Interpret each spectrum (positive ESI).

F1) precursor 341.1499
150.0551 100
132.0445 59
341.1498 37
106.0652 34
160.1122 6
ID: Ion C19H21N2O4+, likely [M+H]+ of C19H20N2O4; structure open. Class: Benzene and substituted derivatives. RT = 7.8 min.
Annotated peaks: 106.0652: C7H8N+ | 132.0445: C8H6NO+ | 150.0551: C8H8NO2+ | 160.1122: C11H14N+ | 341.1498: precursor

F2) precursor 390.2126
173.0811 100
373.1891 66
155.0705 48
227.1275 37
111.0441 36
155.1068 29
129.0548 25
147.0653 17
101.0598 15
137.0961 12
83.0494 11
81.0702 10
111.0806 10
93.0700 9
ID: Ion C18H32NO8+, likely [M+NH4]+ of C18H28O8; structure open. RT = 7.8 min.
Annotated peaks: 81.0702: C6H9+ | 83.0494: C5H7O+ | 93.0700: C7H9+ | 101.0598: C5H9O2+ | 111.0441: C6H7O2+ | 111.0806: C7H11O+ | 137.0961: C9H13O+ | 147.0653: C6H11O4+ | 155.0705: C8H11O3+ | 155.1068: C9H15O2+ | 173.0811: C8H13O4+ | 227.1275: C12H19O4+

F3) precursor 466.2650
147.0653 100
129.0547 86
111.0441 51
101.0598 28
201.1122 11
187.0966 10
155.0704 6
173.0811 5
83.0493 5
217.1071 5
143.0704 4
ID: Ion C21H40NO10+, likely [M+NH4]+ of C21H36O10; structure open. RT = 7.8 min.
Annotated peaks: 83.0493: C5H7O+ | 101.0598: C5H9O2+ | 111.0441: C6H7O2+ | 143.0704: C7H11O3+ | 147.0653: C6H11O4+ | 155.0704: C8H11O3+ | 173.0811: C8H13O4+ | 187.0966: C9H15O4+ | 201.1122: C10H17O4+ | 217.1071: C10H17O5+

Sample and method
Source given for the study: environmental samples
Mass spectrometer: Q Exactive
Study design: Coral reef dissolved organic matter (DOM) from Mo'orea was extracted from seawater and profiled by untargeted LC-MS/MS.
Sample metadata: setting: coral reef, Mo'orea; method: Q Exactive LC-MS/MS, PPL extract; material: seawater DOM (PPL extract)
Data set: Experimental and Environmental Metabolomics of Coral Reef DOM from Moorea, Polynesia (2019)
